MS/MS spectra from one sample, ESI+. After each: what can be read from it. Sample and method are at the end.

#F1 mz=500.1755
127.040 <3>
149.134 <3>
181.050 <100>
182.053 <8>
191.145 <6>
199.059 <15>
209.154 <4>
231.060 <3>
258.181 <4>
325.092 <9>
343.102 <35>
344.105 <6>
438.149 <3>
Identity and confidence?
Fragment formulas: 343.102 C15H19O9+, 325.092 C15H17O8+, 209.154 C13H21O2+, 199.059 C9H11O5+, 181.050 C9H9O4+. Ion C22H30NO12+, likely [M+NH4]+ of C22H26O12; structure open. Observed at 178 s.
Chance of each structure for C22H26O12 [M+NH4]+: 0.23 4-Hydroxy-2-methoxyphenol 1-O-(6-O-syringoyl)glucoside, COc1cc(O)ccc1OC1OC(COC(=O)c2cc(OC)c(O)c(OC)c2)C(O)C(O)C1O; 0.12 COc1cc(OC2OC(COC(=O)c3cc(OC)c(O)c(OC)c3)C(O)C(O)C2O)ccc1O; 0.65 other

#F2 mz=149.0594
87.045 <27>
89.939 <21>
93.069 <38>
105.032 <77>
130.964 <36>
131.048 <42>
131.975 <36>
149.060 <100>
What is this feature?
The ion is C9H9O2+. May be an in-source fragment. Observed at 207 s.

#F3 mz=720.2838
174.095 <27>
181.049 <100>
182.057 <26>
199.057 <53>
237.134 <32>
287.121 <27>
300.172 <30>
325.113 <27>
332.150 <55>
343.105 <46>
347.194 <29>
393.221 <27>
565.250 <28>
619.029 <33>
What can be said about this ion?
Unassigned. Observed at 216 s.

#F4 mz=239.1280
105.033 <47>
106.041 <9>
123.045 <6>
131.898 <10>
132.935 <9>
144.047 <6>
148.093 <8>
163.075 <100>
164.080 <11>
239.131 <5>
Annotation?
Peaks explained: 163.075 C10H11O2+, 123.045 C7H7O2+, 105.033 C7H5O+. Ion C13H19O4+, likely [M+H]+ of C13H18O4; structure open. Observed at 249 s.
Chance of each structure for C13H18O4 [M+H]+: 0.30 1-(2-hydroxypropoxy)propan-2-yl benzoate, CC(O)COCC(C)OC(=O)c1ccccc1; 0.12 3-(3-hydroxypropoxy)propyl benzoate, O=C(OCCCOCCCO)c1ccccc1; 0.06 2-(2-hydroxypropoxy)propyl benzoate, CC(O)COC(C)COC(=O)c1ccccc1; 0.06 1-(1-hydroxypropan-2-yloxy)propan-2-yl benzoate, CC(CO)OCC(C)OC(=O)c1ccccc1; 0.03 2-(1-hydroxypropan-2-yloxy)propyl benzoate, CC(CO)OC(C)COC(=O)c1ccccc1; 0.43 other

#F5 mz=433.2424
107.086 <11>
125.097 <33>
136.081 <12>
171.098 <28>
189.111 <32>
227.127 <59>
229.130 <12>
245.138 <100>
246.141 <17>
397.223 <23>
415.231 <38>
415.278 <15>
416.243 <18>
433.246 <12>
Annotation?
Best ion formula, uncertain: C21H37O9+. Observed at 265 s.

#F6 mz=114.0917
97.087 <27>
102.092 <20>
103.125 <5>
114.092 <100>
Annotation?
Ion C6H12NO+, likely [M+H]+ of C6H11NO; structure open. Observed at 269 s.

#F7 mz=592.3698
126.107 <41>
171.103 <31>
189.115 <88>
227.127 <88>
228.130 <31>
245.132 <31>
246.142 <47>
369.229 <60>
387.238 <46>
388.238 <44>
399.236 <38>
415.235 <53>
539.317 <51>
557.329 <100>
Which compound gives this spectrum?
The ion is C29H54NO11+. Another ion of the same compound would help confirm this. Observed at 317 s.

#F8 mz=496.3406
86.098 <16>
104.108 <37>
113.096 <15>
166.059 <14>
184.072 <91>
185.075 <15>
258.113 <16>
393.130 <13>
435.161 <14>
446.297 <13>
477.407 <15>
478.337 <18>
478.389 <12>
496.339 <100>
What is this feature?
Assigned ions: 184.072 C5H15NO4P+, 113.096 C7H13O+, 104.108 C5H14NO+, 86.098 C5H12N+. [M+H]+ of LPC 16:0, C24H50NO7P (rule-based lipid annotation). Observed at 363 s.

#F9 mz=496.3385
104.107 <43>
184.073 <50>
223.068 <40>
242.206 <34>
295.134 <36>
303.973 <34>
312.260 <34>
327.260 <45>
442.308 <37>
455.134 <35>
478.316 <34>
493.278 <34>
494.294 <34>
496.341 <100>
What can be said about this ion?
[M+H]+ of LPC 16:0, C24H50NO7P (rule-based lipid annotation). Branching and the place of the chain on the backbone are not determined. Observed at 364 s.

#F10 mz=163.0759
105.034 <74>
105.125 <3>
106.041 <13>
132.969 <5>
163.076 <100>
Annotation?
Ion C10H11O2+, likely [M+H]+ of C10H10O2; structure open. Observed at 380 s.
Chance of each structure for C10H10O2 [M+H]+: 0.38 Benzoylacetone, CC(=O)CC(=O)c1ccccc1; 0.17 Allyl benzoate, C=CCOC(=O)c1ccccc1; 0.10 1-(7-methoxycyclohepta-1,3,4,6-tetraen-1-yl)ethanone, COC1=CC=C=CC=C1C(C)=O; 0.35 other

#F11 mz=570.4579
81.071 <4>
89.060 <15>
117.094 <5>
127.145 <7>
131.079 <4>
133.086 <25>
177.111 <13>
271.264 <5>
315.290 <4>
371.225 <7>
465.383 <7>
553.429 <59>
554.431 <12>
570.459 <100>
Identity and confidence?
Ion C29H64NO9+, likely [M+NH4]+ of C29H60O9; structure open. Class: Organooxygen compounds. Observed at 432 s.
Chance of each structure for C29H60O9 [M+NH4]+: 0.33 CCCCCCCCCCCCCOCCOCCOCCOCCOCCOCCOCCOCCO; 0.07 CC(C)CCCCCCCCCCOCCOCCOCCOCCOCCOCCOCCOCCO; 0.60 other

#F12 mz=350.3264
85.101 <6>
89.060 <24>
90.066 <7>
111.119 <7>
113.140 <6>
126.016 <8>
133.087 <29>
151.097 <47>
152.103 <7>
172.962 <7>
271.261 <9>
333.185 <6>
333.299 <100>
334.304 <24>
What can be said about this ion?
Ion C19H44NO4+, likely [M+NH4]+ of C19H40O4; structure open. Observed at 437 s.
Chance of each structure for C19H40O4 [M+NH4]+: 0.50 2-[2-(2-tridecoxyethoxy)ethoxy]ethanol, CCCCCCCCCCCCCOCCOCCOCCO; 0.08 2-[2-[2-(11-methyldodecoxy)ethoxy]ethoxy]ethanol, CC(C)CCCCCCCCCCOCCOCCOCCO; 0.42 other

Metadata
Organism: Homo sapiens
MS platform: maXis
Time: week 5.5
Clinical group: healthy
Method: C18 positive ESI, maXis Q-TOF
Treatment: common beauty products applied
Material: skin swab, Foot
Project: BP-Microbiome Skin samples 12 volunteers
